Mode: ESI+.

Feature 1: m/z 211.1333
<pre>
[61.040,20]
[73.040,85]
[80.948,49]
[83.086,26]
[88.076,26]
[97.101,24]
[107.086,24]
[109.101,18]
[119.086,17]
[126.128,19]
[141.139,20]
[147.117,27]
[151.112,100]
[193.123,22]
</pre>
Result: C12H19O3+; most likely C12H18O3 as [M+H]+. No structure assigned. tR 3.6 min.
Peak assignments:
193.123 = C12H17O2+ (loss of H2O)
151.112 = C10H15O+ (loss of C2H4O2)
147.117 = C11H15+ (loss of CH2O2 + H2O)
119.086 = C9H11+ (loss of C3H8O3)
109.101 = C8H13+
107.086 = C8H11+
97.101 = C7H13+
83.086 = C6H11+

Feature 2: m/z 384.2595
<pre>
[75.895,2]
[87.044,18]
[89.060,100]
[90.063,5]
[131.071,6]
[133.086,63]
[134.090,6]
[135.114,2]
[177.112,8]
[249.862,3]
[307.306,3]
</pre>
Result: C17H38NO8+; most likely C17H34O8 as [M+NH4]+. No structure assigned. Likely class: Organooxygen compounds. tR 3.2 min.
Peak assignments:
177.112 = C8H17O4+
133.086 = C6H13O3+
131.071 = C6H11O3+
89.060 = C4H9O2+
87.044 = C4H7O2+
Structure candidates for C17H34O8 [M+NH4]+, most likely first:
C=C(C)OCCOCCOCCOCCOCCOCCOCCO (20%)
CC1(C)OCCOCCOCCOCCOCCOCCOCCO1 (in silico) (15%)
other (65%)

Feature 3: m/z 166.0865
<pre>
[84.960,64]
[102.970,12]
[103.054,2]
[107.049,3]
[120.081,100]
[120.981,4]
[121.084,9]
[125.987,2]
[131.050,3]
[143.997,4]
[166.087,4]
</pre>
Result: C9H12NO2+; most likely C9H11NO2 as [M+H]+. No structure assigned. tR 0.6 min.
Peak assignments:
166.087 = C9H12NO2+ (precursor)
120.081 = C8H10N+ (loss of CH2O2)
Structure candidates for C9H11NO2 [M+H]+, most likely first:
Phenylalanine, NC(Cc1ccccc1)C(=O)O (42%)
other (58%)

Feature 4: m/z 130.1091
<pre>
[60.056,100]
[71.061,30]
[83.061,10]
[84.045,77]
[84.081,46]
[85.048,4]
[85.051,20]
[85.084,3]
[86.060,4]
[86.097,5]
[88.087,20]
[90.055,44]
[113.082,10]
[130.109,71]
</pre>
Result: C4H12N5+; most likely C4H11N5 as [M+H]+. No structure assigned. Likely class: Organonitrogen compounds. tR 0.3 min.
Peak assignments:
130.109 = C4H12N5+ (precursor)
113.082 = C4H9N4+ (loss of NH3)
88.087 = C3H10N3+ (loss of CH2N2)
71.061 = C3H7N2+ (loss of CH5N3)
Structure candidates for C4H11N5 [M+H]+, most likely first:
1-(diaminomethylidene)-2-ethylguanidine, CCN=C(N)N=C(N)N (15%)
other (85%)

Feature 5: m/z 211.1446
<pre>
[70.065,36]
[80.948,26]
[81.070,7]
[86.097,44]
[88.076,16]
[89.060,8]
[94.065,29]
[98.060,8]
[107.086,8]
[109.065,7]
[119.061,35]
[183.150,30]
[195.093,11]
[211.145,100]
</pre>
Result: C11H19N2O2+; most likely C11H18N2O2 as [M+H]+. No structure assigned. Likely class: Carboxylic acids and derivatives. tR 2.4 min.
Peak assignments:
211.145 = C11H19N2O2+ (precursor)
183.150 = C10H19N2O+ (loss of CO)
109.065 = C7H9O+
107.086 = C8H11+
98.060 = C5H8NO+
94.065 = C6H8N+
88.076 = C4H10NO+
86.097 = C5H12N+
81.070 = C6H9+
70.065 = C4H8N+
Structure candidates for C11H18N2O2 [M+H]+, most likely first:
Cyclo(proline-leucine), CC(C)CC1NC(=O)C2CCCN2C1=O (30%)
other (70%)

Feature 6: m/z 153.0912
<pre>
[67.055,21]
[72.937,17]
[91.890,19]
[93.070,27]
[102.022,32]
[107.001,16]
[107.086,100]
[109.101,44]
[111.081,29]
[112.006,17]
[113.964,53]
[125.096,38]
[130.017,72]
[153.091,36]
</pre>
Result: Composition C9H13O2+; not identified further. tR 2.7 min.
Peak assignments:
153.091 = C9H13O2+ (precursor)
125.096 = C8H13O+ (loss of CO)
111.081 = C7H11O+ (loss of C2H2O)
109.101 = C8H13+ (loss of CO2)
107.086 = C8H11+ (loss of CH2O2)
93.070 = C7H9+ (loss of C2H4O2)
67.055 = C5H7+ (loss of C4H6O2)

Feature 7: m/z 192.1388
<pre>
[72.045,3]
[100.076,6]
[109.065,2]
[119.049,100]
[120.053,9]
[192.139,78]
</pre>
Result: Level 2: DEET | C12H17NO | [M+H]+ | CCN(CC)C(=O)c1cccc(C)c1 Isomers are not excluded. Belongs to Benzenoids / Benzene and substituted derivatives. tR 3.9 min.
Peak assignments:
192.139 = C12H18NO+ (precursor)
119.049 = C8H7O+ (loss of C4H11N)
109.065 = C7H9O+ (loss of C5H9N)
100.076 = C5H10NO+ (loss of C7H8)
72.045 = C3H6NO+
